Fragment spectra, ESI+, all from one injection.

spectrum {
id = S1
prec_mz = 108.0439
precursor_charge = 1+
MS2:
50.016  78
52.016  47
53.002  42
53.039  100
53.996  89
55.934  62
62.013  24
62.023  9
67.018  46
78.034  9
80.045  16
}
Ion formula C6H6NO+; adduct and structure open. Observed at 0.4 min.
Fragment ions: m/z 53.002 C3HO+ loss of C3H5N; m/z 53.039 C4H5+ loss of C2HNO; m/z 53.996 C2NO+ loss of C4H6; m/z 67.018 C4H3O+ loss of C2H3N; m/z 78.034 C5H4N+ loss of CH2O

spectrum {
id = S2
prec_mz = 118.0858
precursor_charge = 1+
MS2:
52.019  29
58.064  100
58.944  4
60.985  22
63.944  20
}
Ion formula C5H12NO2+; adduct and structure open. Observed at 0.4 min.
Fragment ions: m/z 52.019 C3H2N+ loss of C2H10O2; m/z 58.064 C3H8N+ loss of C2H4O2

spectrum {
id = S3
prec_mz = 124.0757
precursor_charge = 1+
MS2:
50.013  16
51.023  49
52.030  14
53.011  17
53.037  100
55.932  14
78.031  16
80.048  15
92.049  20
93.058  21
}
C7H10NO+; most likely C7H9NO as [M+H]+. No structure assigned. Class: Pyridines and derivatives. Observed at 0.5 min.
Fragment ions: m/z 51.023 C4H3+ loss of C3H7NO; m/z 53.037 C4H5+ loss of C3H5NO; m/z 80.048 C5H6N+ loss of C2H4O; m/z 92.049 C6H6N+ loss of CH4O

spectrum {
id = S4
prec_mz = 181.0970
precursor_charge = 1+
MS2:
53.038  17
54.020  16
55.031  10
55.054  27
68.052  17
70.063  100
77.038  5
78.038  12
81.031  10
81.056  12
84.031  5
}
Ion formula C9H13N2O2+; adduct and structure open. Observed at 0.5 min.
Fragment ions: m/z 53.038 C4H5+; m/z 55.054 C4H7+; m/z 70.063 C4H8N+; m/z 77.038 C6H5+

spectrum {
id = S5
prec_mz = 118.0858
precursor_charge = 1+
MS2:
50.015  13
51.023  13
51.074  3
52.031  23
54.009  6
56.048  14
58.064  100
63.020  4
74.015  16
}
Ion formula C5H12NO2+; adduct and structure open. Observed at 0.5 min.
Fragment ions: m/z 51.023 C4H3+ loss of CH9NO2; m/z 56.048 C3H6N+ loss of C2H6O2; m/z 58.064 C3H8N+ loss of C2H4O2

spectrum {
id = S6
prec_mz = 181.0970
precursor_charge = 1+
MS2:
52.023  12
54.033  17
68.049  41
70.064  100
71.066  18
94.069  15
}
Ion formula C9H13N2O2+; adduct and structure open. Observed at 0.6 min.
Fragment ions: m/z 54.033 C3H4N+; m/z 68.049 C4H6N+; m/z 70.064 C4H8N+

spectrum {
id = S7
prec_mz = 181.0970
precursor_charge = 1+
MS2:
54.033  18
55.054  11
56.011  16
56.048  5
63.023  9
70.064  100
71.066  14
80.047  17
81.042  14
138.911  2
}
Ion formula C9H13N2O2+; adduct and structure open. Observed at 0.6 min.
Fragment ions: m/z 54.033 C3H4N+; m/z 55.054 C4H7+; m/z 56.048 C3H6N+; m/z 63.023 C5H3+; m/z 70.064 C4H8N+

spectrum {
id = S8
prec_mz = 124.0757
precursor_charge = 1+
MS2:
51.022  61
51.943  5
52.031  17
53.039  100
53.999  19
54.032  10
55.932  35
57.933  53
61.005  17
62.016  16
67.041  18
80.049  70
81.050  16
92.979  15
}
C7H10NO+; most likely C7H9NO as [M+H]+. No structure assigned. Observed at 0.6 min.
Fragment ions: m/z 51.022 C4H3+ loss of C3H7NO; m/z 53.039 C4H5+ loss of C3H5NO; m/z 54.032 C3H4N+ loss of C4H6O; m/z 80.049 C5H6N+ loss of C2H4O

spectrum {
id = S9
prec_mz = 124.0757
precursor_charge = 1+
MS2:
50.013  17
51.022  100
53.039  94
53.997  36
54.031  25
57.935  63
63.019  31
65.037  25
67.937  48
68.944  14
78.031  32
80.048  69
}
C7H10NO+; most likely C7H9NO as [M+H]+. No structure assigned. Observed at 0.6 min.
Fragment ions: m/z 51.022 C4H3+ loss of C3H7NO; m/z 53.039 C4H5+ loss of C3H5NO; m/z 53.997 C2NO+ loss of C5H10; m/z 80.048 C5H6N+ loss of C2H4O

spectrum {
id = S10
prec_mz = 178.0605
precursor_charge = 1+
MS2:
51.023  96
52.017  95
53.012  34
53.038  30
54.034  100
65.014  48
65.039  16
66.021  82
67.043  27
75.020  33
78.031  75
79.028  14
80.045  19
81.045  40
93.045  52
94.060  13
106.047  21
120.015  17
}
C8H8N3O2+; most likely C8H7N3O2 as [M+H]+. No structure assigned. Observed at 0.8 min.
Possible structures for C8H7N3O2 [M+H]+ (probability): 2-methylimidazo[1,2-b]pyridazine-3-carboxylic acid, Cc1nc2cccnn2c1C(=O)O, p=0.17; 3-methyl-2H-pyrazolo[3,4-b]pyridine-5-carboxylic acid, Cc1[nH]nc2ncc(C(=O)O)cc12, p=0.03; something else, p=0.80
Fragment ions: m/z 51.023 C4H3+; m/z 52.017 C3H2N+; m/z 53.012 C2HN2+; m/z 53.038 C4H5+; m/z 54.034 C3H4N+; m/z 65.014 C3HN2+; m/z 65.039 C5H5+; m/z 79.028 C4H3N2+ loss of C4H5NO2; m/z 81.045 C4H5N2+ loss of C4H3NO2; m/z 93.045 C5H5N2+ loss of C3H3NO2

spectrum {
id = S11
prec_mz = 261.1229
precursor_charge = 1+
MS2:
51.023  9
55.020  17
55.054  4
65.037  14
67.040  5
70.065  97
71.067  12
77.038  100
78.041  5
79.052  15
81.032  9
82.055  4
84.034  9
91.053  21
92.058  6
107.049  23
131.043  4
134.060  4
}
[M+H]+ of C14H16N2O3: cyclo(tyrosyl-prolyl), O=C1NC(Cc2ccc(O)cc2)C(=O)N2CCCC12, or an isomer much like it. Observed at 0.9 min.
Possible structures for C14H16N2O3 [M+H]+ (probability): cyclo(tyrosyl-prolyl), O=C1NC(Cc2ccc(O)cc2)C(=O)N2CCCC12, p=0.91; something else, p=0.09
Fragment ions: m/z 51.023 C4H3+; m/z 70.065 C4H8N+; m/z 77.038 C6H5+; m/z 79.052 C6H7+; m/z 81.032 C5H5O+; m/z 91.053 C7H7+; m/z 107.049 C7H7O+; m/z 131.043 C4H7N2O3+

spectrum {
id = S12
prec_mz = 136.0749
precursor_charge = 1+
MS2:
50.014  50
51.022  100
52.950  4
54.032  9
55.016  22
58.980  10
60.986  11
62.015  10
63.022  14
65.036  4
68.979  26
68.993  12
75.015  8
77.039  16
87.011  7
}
Ion formula C8H10NO+; adduct and structure open. Observed at 1.0 min.
Fragment ions: m/z 51.022 C4H3+ loss of C4H7NO; m/z 63.022 C5H3+ loss of C3H7NO; m/z 77.039 C6H5+ loss of C2H5NO

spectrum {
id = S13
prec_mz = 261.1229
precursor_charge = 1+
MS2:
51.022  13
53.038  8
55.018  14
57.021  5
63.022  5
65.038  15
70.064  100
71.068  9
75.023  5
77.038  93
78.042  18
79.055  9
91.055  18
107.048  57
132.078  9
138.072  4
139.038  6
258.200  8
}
[M+H]+ of C14H16N2O3: cyclo(tyrosyl-prolyl), O=C1NC(Cc2ccc(O)cc2)C(=O)N2CCCC12, or an isomer much like it. Observed at 1.0 min.
Possible structures for C14H16N2O3 [M+H]+ (probability): cyclo(tyrosyl-prolyl), O=C1NC(Cc2ccc(O)cc2)C(=O)N2CCCC12, p=0.91; something else, p=0.09
Fragment ions: m/z 51.022 C4H3+; m/z 53.038 C4H5+; m/z 55.018 C3H3O+; m/z 63.022 C5H3+; m/z 65.038 C5H5+; m/z 70.064 C4H8N+; m/z 77.038 C6H5+; m/z 79.055 C6H7+; m/z 91.055 C7H7+; m/z 107.048 C7H7O+; m/z 139.038 C7H7O3+

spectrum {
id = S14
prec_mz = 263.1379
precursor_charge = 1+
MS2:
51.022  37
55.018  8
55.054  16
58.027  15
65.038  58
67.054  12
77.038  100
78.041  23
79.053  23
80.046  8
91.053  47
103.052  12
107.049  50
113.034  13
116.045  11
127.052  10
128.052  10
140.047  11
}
C14H19N2O3+; most likely C14H18N2O3 as [M+H]+. No structure assigned. Observed at 1.0 min.
Fragment ions: m/z 51.022 C4H3+; m/z 55.018 C3H3O+; m/z 55.054 C4H7+; m/z 65.038 C5H5+; m/z 67.054 C5H7+; m/z 77.038 C6H5+; m/z 79.053 C6H7+; m/z 91.053 C7H7+; m/z 107.049 C7H7O+; m/z 113.034 C4H5N2O2+; m/z 140.047 C10H6N+

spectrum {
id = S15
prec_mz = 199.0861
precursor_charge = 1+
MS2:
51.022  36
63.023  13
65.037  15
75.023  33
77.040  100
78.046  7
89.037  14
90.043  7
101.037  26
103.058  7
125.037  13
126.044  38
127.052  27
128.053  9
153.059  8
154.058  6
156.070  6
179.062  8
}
C12H11N2O+; most likely C12H10N2O as [M+H]+. No structure assigned. Observed at 1.0 min.
Fragment ions: m/z 51.022 C4H3+; m/z 63.023 C5H3+; m/z 65.037 C5H5+; m/z 77.040 C6H5+; m/z 101.037 C8H5+ loss of C4H6N2O

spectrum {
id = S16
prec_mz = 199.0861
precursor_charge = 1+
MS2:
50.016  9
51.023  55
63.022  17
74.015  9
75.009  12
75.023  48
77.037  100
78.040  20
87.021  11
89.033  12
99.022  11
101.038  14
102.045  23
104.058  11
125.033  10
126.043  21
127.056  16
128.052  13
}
C12H11N2O+; most likely C12H10N2O as [M+H]+. No structure assigned. Observed at 1.0 min.
Fragment ions: m/z 51.023 C4H3+; m/z 63.022 C5H3+; m/z 77.037 C6H5+; m/z 101.038 C8H5+ loss of C4H6N2O

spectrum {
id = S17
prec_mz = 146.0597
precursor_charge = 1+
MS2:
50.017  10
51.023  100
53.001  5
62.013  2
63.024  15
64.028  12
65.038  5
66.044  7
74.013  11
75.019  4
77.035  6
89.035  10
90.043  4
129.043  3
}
Ion formula C9H8NO+; adduct and structure open. Observed at 1.0 min.
Fragment ions: m/z 51.023 C4H3+ loss of C5H5NO; m/z 53.001 C3HO+ loss of C6H7N; m/z 63.024 C5H3+ loss of C4H5NO; m/z 65.038 C5H5+ loss of C4H3NO

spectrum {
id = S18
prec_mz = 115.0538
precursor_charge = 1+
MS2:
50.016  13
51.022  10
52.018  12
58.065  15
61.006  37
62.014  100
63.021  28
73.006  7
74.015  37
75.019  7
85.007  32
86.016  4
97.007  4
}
Ion formula C9H7+; adduct and structure open. May be an in-source fragment. Observed at 1.0 min.
Fragment ions: m/z 51.022 C4H3+ loss of C5H4; m/z 63.021 C5H3+ loss of C4H4

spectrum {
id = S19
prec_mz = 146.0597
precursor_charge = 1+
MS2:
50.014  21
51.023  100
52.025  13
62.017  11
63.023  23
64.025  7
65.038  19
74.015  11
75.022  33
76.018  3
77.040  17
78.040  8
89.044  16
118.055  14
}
Ion formula C9H8NO+; adduct and structure open. Observed at 1.0 min.
Fragment ions: m/z 51.023 C4H3+ loss of C5H5NO; m/z 63.023 C5H3+ loss of C4H5NO; m/z 65.038 C5H5+ loss of C4H3NO

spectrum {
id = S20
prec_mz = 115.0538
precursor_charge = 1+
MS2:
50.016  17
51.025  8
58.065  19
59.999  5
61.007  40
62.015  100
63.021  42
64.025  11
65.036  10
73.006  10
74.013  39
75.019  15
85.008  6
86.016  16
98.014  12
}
Tentative composition C9H7+. May be an in-source fragment. Observed at 1.1 min.
Fragment ions: m/z 63.021 C5H3+ loss of C4H4

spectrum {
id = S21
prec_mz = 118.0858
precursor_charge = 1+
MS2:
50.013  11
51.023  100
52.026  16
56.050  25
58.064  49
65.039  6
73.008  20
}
Ion formula C5H12NO2+; adduct and structure open. Observed at 1.1 min.
Fragment ions: m/z 51.023 C4H3+ loss of CH9NO2; m/z 56.050 C3H6N+ loss of C2H6O2; m/z 58.064 C3H8N+ loss of C2H4O2; m/z 65.039 C5H5+ loss of 2 H2O + NH3

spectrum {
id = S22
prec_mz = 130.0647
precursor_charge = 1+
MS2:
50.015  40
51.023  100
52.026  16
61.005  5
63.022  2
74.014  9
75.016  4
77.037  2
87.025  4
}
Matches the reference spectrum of Quinoline. Formula C9H7N, ion [M+H]+, structure c1ccc2ncccc2c1. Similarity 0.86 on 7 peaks. Observed at 1.2 min.
Fragment ions: m/z 51.023 C4H3+ loss of C5H5N; m/z 63.022 C5H3+ loss of C4H5N; m/z 77.037 C6H5+ phenyl

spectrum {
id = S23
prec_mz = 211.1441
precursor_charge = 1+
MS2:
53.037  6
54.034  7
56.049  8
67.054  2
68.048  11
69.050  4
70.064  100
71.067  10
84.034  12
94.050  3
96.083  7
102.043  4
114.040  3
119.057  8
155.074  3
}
C11H19N2O2+; most likely C11H18N2O2 as [M+H]+. No structure assigned. Observed at 1.2 min.
Possible structures for C11H18N2O2 [M+H]+ (probability): Cyclo(proline-leucine), CC(C)CC1NC(=O)C2CCCN2C1=O, p=0.49; something else, p=0.51
Fragment ions: m/z 53.037 C4H5+; m/z 54.034 C3H4N+; m/z 56.049 C3H6N+; m/z 68.048 C4H6N+; m/z 70.064 C4H8N+

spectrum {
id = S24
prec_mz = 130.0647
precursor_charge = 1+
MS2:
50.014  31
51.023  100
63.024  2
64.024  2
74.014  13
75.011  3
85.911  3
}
[M+H]+ of Quinoline (C9H7N); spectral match. c1ccc2ncccc2c1. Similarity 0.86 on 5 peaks. Observed at 1.2 min.
Fragment ions: m/z 51.023 C4H3+ loss of C5H5N; m/z 63.024 C5H3+ loss of C4H5N

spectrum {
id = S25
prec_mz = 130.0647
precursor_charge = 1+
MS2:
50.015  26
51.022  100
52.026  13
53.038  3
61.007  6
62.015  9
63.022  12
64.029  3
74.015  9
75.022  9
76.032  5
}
[M+H]+ of Quinoline (C9H7N); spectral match. c1ccc2ncccc2c1. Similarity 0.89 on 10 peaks. Observed at 1.2 min.
Fragment ions: m/z 51.022 C4H3+ loss of C5H5N; m/z 63.022 C5H3+ loss of C4H5N

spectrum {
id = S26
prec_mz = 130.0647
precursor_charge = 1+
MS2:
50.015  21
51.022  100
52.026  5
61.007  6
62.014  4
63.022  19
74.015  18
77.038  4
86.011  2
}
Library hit: Quinoline; C9H7N; [M+H]+; c1ccc2ncccc2c1. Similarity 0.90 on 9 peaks. Observed at 1.3 min.
Fragment ions: m/z 51.022 C4H3+ loss of C5H5N; m/z 63.022 C5H3+ loss of C4H5N; m/z 77.038 C6H5+ phenyl

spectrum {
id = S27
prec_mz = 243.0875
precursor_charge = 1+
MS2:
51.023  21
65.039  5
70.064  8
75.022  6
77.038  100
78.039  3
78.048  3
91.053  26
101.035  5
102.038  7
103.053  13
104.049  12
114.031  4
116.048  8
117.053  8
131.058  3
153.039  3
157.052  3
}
Tentative: lumichrome (C12H10N4O2, [M+H]+), Cc1cc2nc3nc(O)nc(O)c3nc2cc1C, or a close isomer. Observed at 1.3 min.
Fragment ions: m/z 51.023 C4H3+; m/z 65.039 C5H5+; m/z 77.038 C6H5+; m/z 91.053 C7H7+; m/z 101.035 C3H5N2O2+; m/z 103.053 C8H7+; m/z 104.049 C7H6N+; m/z 116.048 C8H6N+

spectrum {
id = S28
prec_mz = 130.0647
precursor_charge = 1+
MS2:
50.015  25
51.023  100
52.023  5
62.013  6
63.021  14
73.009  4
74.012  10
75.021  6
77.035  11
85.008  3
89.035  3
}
C9H7N, seen as [M+H]+. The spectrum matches Quinoline, c1ccc2ncccc2c1 (MSI level 2). Stereochemistry is not determined. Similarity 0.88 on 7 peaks. Observed at 1.3 min.
Fragment ions: m/z 51.023 C4H3+ loss of C5H5N; m/z 63.021 C5H3+ loss of C4H5N

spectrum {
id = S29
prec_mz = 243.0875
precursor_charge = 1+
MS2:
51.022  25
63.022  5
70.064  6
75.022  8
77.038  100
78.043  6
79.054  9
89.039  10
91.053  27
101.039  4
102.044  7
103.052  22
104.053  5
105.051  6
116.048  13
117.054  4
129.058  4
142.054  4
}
Tentative: lumichrome (C12H10N4O2, [M+H]+), Cc1cc2nc3nc(O)nc(O)c3nc2cc1C, or a close isomer. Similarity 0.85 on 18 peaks. Observed at 1.3 min.
Fragment ions: m/z 51.022 C4H3+; m/z 63.022 C5H3+; m/z 77.038 C6H5+; m/z 89.039 C7H5+; m/z 91.053 C7H7+; m/z 101.039 C8H5+; m/z 103.052 C8H7+; m/z 116.048 C8H6N+

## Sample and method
Organism or sample type: Antarctic bacteria
Acquired on: Agilent QTOF
Sample: medium: M2; treatment: lipopolysaccharide (LPS)
Study: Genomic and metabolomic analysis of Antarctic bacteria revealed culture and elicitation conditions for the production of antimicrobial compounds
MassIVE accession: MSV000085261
